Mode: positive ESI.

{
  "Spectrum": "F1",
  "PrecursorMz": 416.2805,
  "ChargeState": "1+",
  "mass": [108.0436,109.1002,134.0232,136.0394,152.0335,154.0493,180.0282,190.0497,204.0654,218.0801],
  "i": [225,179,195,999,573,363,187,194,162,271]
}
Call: C25H38NO4+; most likely C25H37NO4 as [M+H]+. No structure assigned. Class: Benzene and substituted derivatives. (p = 0.92). Retention time: 9.7 min.
Annotated peaks: 218.0801 C12H12NO3+; 204.0654 C11H10NO3+; 190.0497 C10H8NO3+; 180.0282 C8H6NO4+; 154.0493 C7H8NO3+; 152.0335 C7H6NO3+; 136.0394 C7H6NO2+; 134.0232 C7H4NO2+; 109.1002 C8H13+; 108.0436 C6H6NO+

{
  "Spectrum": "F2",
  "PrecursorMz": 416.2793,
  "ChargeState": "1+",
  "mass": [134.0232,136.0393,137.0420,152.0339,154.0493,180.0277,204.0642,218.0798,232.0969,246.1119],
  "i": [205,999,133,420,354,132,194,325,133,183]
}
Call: C25H38NO4+; most likely C25H37NO4 as [M+H]+. No structure assigned. Class: Benzene and substituted derivatives. (p = 0.91). Retention time: 11.7 min.
Annotated peaks: 246.1119 C14H16NO3+; 232.0969 C13H14NO3+; 218.0798 C12H12NO3+; 204.0642 C11H10NO3+; 180.0277 C8H6NO4+; 154.0493 C7H8NO3+; 152.0339 C7H6NO3+; 136.0393 C7H6NO2+; 134.0232 C7H4NO2+

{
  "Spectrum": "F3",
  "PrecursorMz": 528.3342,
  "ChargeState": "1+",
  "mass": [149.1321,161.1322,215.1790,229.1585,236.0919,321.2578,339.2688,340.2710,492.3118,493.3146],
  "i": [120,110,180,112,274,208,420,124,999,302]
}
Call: C31H46NO6+; most likely C31H45NO6 as [M+H]+. No structure assigned. (p = 0.98). Retention time: 8.7 min.
Possible structures for C31H45NO6 [M+H]+ (probability): CC(CCC(=O)Nc1ccc(O)c(C(=O)O)c1)C1CCC2C3CCC4CC(O)CCC4(C)C3CC(O)C12C (in silico) 0.18; CC(CCC(=O)Nc1ccc(O)c(C(=O)O)c1)C1CCC2C3C(O)CC4CC(O)CCC4(C)C3CCC12C 0.06; something else 0.76
Annotated peaks: 492.3118 C31H42NO4+; 339.2688 C24H35O+; 321.2578 C24H33+; 236.0919 C12H14NO4+; 229.1585 C16H21O+; 215.1790 C16H23+; 161.1322 C12H17+; 149.1321 C11H17+

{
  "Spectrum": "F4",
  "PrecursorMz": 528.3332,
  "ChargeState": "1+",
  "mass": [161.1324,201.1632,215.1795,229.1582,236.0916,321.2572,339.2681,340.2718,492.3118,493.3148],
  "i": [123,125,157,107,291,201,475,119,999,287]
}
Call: The ion is C31H46NO6+. (p = 0.98). Retention time: 8.7 min.
Annotated peaks: 492.3118 C31H42NO4+; 339.2681 C24H35O+; 321.2572 C24H33+; 236.0916 C12H14NO4+; 229.1582 C16H21O+; 215.1795 C16H23+; 201.1632 C15H21+; 161.1324 C12H17+

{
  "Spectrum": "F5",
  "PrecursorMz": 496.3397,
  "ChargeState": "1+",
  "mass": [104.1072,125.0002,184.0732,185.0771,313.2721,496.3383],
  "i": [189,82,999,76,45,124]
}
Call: Lipid: LPC 16:0 (C24H50NO7P, [M+H]+). Retention time: 9.1 min.
Annotated peaks: 496.3383 precursor; 313.2721 C19H37O3+; 184.0732 C5H15NO4P+; 125.0002 C2H6O4P+; 104.1072 C5H14NO+

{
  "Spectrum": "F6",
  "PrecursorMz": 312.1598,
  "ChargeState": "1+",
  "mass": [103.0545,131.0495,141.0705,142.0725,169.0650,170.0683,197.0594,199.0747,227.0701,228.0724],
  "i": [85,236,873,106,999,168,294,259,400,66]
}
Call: The ion is C19H22NO3+. (p = 1.00). Retention time: 8.4 min.
Annotated peaks: 227.0701 C14H11O3+; 199.0747 C13H11O2+; 197.0594 C13H9O2+; 169.0650 C12H9O+; 131.0495 C9H7O+; 103.0545 C8H7+

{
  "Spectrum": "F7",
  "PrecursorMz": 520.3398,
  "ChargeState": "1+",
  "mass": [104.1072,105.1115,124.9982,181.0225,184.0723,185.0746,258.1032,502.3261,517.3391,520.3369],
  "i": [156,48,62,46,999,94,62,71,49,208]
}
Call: Fragments are those of a lysophosphatidylcholine. Mass fits LPC 18:2, C26H50NO7P, as [M+H]+. Double-bond position and branching are not determined. Retention time: 8.8 min.
Annotated peaks: 520.3369 precursor; 502.3261 C26H49NO6P+; 184.0723 C5H15NO4P+; 104.1072 C5H14NO+

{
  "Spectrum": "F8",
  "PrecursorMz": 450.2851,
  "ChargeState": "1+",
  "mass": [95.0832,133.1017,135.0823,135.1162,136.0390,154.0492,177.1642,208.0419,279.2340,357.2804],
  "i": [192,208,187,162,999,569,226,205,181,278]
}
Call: The ion is C25H40NO6+. (p = 0.93). Retention time: 8.4 min.
Annotated peaks: 177.1642 C13H21+; 154.0492 C7H8NO3+; 135.1162 C10H15+; 133.1017 C10H13+

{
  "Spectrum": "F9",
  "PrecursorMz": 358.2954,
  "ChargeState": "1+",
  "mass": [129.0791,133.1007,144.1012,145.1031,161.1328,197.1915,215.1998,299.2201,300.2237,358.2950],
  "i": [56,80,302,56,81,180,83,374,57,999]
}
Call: The ion is C20H40NO4+. (p = 0.96). Retention time: 8.0 min.
Annotated peaks: 358.2950 precursor; 299.2201 C17H31O4+; 215.1998 C13H27O2+; 161.1328 C12H17+; 144.1012 C7H14NO2+; 133.1007 C10H13+

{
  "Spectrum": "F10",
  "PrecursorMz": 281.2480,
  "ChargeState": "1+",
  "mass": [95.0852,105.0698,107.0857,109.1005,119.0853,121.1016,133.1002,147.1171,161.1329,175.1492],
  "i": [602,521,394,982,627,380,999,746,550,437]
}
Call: The ion is C18H33O2+. Class: Fatty Acyls. (p = 1.00). Retention time: 9.6 min.
Annotated peaks: 147.1171 C11H15+; 133.1002 C10H13+; 121.1016 C9H13+; 119.0853 C9H11+; 109.1005 C8H13+; 107.0857 C8H11+; 105.0698 C8H9+; 95.0852 C7H11+

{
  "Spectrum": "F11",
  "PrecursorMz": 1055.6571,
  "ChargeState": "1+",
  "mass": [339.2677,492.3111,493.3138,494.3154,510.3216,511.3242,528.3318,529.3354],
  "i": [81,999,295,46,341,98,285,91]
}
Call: The ion is C62H91N2O12+. (p = 0.92). Retention time: 8.7 min.
Annotated peaks: 510.3216 C31H44NO5+; 492.3111 C31H42NO4+; 339.2677 C24H35O+

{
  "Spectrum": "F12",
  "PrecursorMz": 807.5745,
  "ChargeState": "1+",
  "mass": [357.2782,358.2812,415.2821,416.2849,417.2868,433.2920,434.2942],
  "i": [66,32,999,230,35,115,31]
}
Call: The ion is C48H80NaO8+. (p = 1.00). Retention time: 8.3 min.
Annotated peaks: 357.2782 C24H37O2+

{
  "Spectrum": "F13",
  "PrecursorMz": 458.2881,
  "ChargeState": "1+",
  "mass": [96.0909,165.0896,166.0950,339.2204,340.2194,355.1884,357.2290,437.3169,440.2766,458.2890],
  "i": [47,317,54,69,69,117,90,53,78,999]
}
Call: C25H41NNaO5+; most likely C25H41NO5 as [M+Na]+. No structure assigned. This ion alone may not settle the call. (p = 0.93). Retention time: 10.4 min.
Annotated peaks: 458.2890 precursor; 440.2766 C25H39NNaO4+; 357.2290 C22H31NO3+•; 355.1884 C20H28NaO4+; 339.2204 C22H29NO2+•; 165.0896 C10H13O2+

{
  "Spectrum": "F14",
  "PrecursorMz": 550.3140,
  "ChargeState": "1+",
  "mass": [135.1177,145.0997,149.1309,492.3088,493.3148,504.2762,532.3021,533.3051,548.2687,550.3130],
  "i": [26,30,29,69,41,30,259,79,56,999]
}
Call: C31H45NNaO6+; most likely C31H45NO6 as [M+Na]+. No structure assigned. (p = 0.94). Retention time: 8.7 min.
Possible structures for C31H45NO6 [M+Na]+ (probability): CC(CCC(=O)Nc1ccc(O)c(C(=O)O)c1)C1CCC2C3CCC4CC(O)CCC4(C)C3CC(O)C12C (in silico) 0.15; CC(CCC(=O)Nc1ccc(O)c(C(=O)O)c1)C1CCC2C3C(O)CC4CC(O)CCC4(C)C3CCC12C 0.05; something else 0.80
Annotated peaks: 550.3130 precursor; 532.3021 C31H43NNaO5+

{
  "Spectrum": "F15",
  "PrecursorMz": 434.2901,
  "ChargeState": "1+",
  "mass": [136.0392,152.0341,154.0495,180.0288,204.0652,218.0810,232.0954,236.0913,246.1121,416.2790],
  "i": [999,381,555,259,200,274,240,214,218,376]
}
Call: The ion is C25H40NO5+. (p = 1.00). Retention time: 9.8 min.
Annotated peaks: 416.2790 C25H38NO4+; 246.1121 C14H16NO3+; 236.0913 C12H14NO4+; 232.0954 C13H14NO3+; 218.0810 C12H12NO3+; 204.0652 C11H10NO3+; 180.0288 C8H6NO4+; 154.0495 C7H8NO3+; 152.0341 C7H6NO3+; 136.0392 C7H6NO2+

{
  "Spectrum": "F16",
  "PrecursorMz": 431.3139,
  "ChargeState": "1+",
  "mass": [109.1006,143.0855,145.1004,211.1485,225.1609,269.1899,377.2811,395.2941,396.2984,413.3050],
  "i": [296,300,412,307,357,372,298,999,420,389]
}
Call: The ion is C27H43O4+. (p = 1.00). Retention time: 8.0 min.
Annotated peaks: 413.3050 C27H41O3+; 395.2941 C27H39O2+; 377.2811 C27H37O+; 269.1899 C19H25O+; 211.1485 C16H19+; 145.1004 C11H13+; 143.0855 C11H11+; 109.1006 C8H13+

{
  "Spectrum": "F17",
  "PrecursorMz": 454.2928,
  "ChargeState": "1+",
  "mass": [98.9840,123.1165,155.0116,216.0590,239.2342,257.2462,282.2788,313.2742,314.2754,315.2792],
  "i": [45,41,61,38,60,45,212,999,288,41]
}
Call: Lipid: LPE 16:0 (C21H44NO7P, [M+H]+). Branching and the place of the chain on the backbone are not determined. Retention time: 9.1 min.
Annotated peaks: 313.2742 C19H37O3+; 282.2788 C18H36NO+; 257.2462 C16H33O2+; 123.1165 C9H15+; 98.9840 H4O4P+

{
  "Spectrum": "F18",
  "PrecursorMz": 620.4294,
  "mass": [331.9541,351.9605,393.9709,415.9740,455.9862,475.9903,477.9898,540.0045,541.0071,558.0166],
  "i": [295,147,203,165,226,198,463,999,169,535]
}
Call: Not annotated. Retention time: 12.1 min.

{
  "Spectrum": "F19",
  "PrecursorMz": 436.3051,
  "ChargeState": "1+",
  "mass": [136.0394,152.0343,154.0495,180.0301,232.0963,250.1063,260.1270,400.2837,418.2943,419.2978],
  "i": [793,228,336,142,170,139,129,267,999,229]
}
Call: The ion is C25H42NO5+. (p = 1.00). Retention time: 10.3 min.
Annotated peaks: 418.2943 C25H40NO4+; 400.2837 C25H38NO3+; 250.1063 C13H16NO4+; 232.0963 C13H14NO3+; 154.0495 C7H8NO3+; 152.0343 C7H6NO3+; 136.0394 C7H6NO2+

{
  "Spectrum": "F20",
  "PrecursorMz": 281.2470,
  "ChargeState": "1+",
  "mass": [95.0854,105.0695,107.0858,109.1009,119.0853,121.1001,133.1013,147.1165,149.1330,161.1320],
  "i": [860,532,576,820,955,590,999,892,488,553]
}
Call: The ion is C18H33O2+. (p = 1.00). Retention time: 9.6 min.
Annotated peaks: 149.1330 C11H17+; 147.1165 C11H15+; 133.1013 C10H13+; 121.1001 C9H13+; 119.0853 C9H11+; 109.1009 C8H13+; 107.0858 C8H11+; 105.0695 C8H9+; 95.0854 C7H11+

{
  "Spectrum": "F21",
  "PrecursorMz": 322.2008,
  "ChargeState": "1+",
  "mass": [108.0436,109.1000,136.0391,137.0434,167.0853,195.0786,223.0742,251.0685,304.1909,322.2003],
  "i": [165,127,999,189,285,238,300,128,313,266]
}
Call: The ion is C18H28NO4+. (p = 0.98). Retention time: 9.2 min.
Possible structures for C18H27NO4 [M+H]+ (probability): 2-hydroxy-5-(undecanoylamino)benzoic acid, CCCCCCCCCCC(=O)Nc1ccc(O)c(C(=O)O)c1 0.21; something else 0.79
Annotated peaks: 322.2003 precursor; 304.1909 C18H26NO3+; 167.0853 C13H11+; 136.0391 C7H6NO2+; 109.1000 C8H13+; 108.0436 C6H6NO+

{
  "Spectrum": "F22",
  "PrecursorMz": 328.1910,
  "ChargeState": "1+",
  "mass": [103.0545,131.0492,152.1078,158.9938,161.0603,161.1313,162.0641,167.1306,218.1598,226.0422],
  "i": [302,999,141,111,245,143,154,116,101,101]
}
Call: The ion is C20H26NO3+. (p = 0.90). Retention time: 8.9 min.
Annotated peaks: 161.1313 C12H17+; 131.0492 C9H7O+; 103.0545 C8H7+

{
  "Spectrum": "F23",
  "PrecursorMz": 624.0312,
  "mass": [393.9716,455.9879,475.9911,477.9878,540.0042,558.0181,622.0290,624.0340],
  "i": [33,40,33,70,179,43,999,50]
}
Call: Unassigned. Retention time: 11.0 min.

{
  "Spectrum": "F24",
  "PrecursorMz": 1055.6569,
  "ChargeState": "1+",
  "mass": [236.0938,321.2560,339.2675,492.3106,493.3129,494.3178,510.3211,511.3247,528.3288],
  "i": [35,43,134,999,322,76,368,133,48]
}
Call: The ion is C62H91N2O12+. (p = 0.92). Retention time: 8.6 min.
Annotated peaks: 510.3211 C31H44NO5+; 492.3106 C31H42NO4+; 339.2675 C24H35O+; 321.2560 C24H33+

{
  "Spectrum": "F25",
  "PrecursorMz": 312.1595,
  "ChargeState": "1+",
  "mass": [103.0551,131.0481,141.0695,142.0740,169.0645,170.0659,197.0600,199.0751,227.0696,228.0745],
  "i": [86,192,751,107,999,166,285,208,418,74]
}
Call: The ion is C19H22NO3+. (p = 1.00). Retention time: 8.4 min.
Annotated peaks: 227.0696 C14H11O3+; 199.0751 C13H11O2+; 197.0600 C13H9O2+; 169.0645 C12H9O+; 141.0695 C11H9+; 131.0481 C9H7O+

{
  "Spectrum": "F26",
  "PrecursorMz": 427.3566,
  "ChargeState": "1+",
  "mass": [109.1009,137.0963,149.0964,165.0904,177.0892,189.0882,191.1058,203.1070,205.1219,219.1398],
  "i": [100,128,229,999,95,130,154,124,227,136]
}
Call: The ion is C29H47O2+. (p = 0.98). Retention time: 12.1 min.
Annotated peaks: 205.1219 C13H17O2+; 203.1070 C13H15O2+; 191.1058 C12H15O2+; 165.0904 C10H13O2+; 149.0964 C10H13O+; 137.0963 C9H13O+; 109.1009 C8H13+

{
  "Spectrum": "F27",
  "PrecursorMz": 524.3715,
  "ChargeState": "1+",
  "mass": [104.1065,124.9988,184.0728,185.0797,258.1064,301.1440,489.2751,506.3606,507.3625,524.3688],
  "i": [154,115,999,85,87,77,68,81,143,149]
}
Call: LPC 18:0, C26H54NO7P, [M+H]+; lysophosphatidylcholine by its class-specific fragments. Retention time: 10.1 min.
Annotated peaks: 524.3688 precursor; 506.3606 C26H53NO6P+; 185.0797 C9H13O4+; 184.0728 C5H15NO4P+; 124.9988 C2H6O4P+; 104.1065 C5H14NO+

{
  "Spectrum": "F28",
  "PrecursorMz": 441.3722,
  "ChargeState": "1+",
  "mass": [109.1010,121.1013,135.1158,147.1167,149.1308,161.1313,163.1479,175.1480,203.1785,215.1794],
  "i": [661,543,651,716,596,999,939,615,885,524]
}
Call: Neutral formula C30H48O2 ([M+H]+); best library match Soyaspongenol C, SMILES CC1(C)C=CC2(C)CCC3(C)C(=CCC4C5(C)CCC(O)C(C)(CO)C5CCC43C)C2C1. Retention time: 10.4 min.
Annotated peaks: 215.1794 C16H23+; 203.1785 C15H23+; 175.1480 C13H19+; 163.1479 C12H19+; 161.1313 C12H17+; 147.1167 C11H15+; 135.1158 C10H15+; 121.1013 C9H13+; 109.1010 C8H13+

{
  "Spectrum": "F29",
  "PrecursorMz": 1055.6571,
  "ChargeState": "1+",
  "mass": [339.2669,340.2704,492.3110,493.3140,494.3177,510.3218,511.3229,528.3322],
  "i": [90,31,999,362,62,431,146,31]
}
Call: The ion is C62H91N2O12+. (p = 0.92). Retention time: 8.6 min.
Annotated peaks: 510.3218 C31H44NO5+; 492.3110 C31H42NO4+; 339.2669 C24H35O+

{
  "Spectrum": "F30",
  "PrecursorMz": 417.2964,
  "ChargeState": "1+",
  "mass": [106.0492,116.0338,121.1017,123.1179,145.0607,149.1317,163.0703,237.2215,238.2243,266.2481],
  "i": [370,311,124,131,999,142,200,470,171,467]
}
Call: C21H41N2O6+; most likely C21H40N2O6 as [M+H]+. No structure assigned. Class: Carboxylic acids and derivatives. (p = 0.94). Retention time: 8.8 min.
Possible structures for C21H40N2O6 [M+H]+ (probability): CCCCCCCCCCCCCC(O)CC(=O)NCC(=O)NC(CO)C(=O)O (in silico) 0.18; CC(C)CCCCCCCCCCC(O)CC(=O)NCC(=O)NC(CO)C(=O)O (in silico) 0.04; something else 0.78
Annotated peaks: 266.2481 C17H32NO+; 237.2215 C16H29O+; 163.0703 C5H11N2O4+; 149.1317 C11H17+; 145.0607 C5H9N2O3+; 121.1017 C9H13+; 116.0338 C4H6NO3+; 106.0492 C3H8NO3+

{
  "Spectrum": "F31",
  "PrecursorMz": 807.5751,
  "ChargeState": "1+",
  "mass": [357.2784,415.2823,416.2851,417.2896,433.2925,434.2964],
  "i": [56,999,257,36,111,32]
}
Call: The ion is C48H80NaO8+. Class: Steroids and steroid derivatives. (p = 0.97). Retention time: 8.3 min.
Annotated peaks: 357.2784 C24H37O2+

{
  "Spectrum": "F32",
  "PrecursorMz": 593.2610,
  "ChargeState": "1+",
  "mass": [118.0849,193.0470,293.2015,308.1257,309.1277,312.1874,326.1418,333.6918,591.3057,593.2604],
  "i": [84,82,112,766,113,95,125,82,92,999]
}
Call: The ion is C34H38N2NaO6+. This ion alone may not settle the call. (p = 0.96). Retention time: 9.5 min.
Annotated peaks: 593.2604 precursor; 326.1418 C22H18N2O+•; 312.1874 C24H24+•; 293.2015 C20H25N2+; 193.0470 C8H10NaO4+

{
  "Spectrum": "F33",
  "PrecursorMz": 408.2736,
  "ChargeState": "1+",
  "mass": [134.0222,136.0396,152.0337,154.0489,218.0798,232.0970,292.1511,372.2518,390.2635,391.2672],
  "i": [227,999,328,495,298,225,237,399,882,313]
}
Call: The ion is C23H38NO5+. (p = 1.00). Retention time: 9.3 min.
Annotated peaks: 390.2635 C23H36NO4+; 372.2518 C23H34NO3+; 218.0798 C12H12NO3+; 154.0489 C7H8NO3+; 152.0337 C7H6NO3+; 136.0396 C7H6NO2+

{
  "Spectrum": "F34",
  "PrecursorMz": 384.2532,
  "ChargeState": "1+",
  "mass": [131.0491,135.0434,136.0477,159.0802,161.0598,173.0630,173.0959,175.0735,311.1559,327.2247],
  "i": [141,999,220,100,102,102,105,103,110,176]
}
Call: The ion is C24H34NO3+. Class: Benzodioxoles. (p = 1.00). Retention time: 10.9 min.
Annotated peaks: 173.0959 C12H13O+; 161.0598 C10H9O2+; 159.0802 C11H11O+; 135.0434 C8H7O2+; 131.0491 C9H7O+

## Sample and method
Organisms in the study include: Homo sapiens, Rattus norvegicus
Acquired on: maXis
Preparation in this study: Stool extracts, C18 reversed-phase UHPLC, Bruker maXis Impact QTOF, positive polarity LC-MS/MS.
Material: stool
Method: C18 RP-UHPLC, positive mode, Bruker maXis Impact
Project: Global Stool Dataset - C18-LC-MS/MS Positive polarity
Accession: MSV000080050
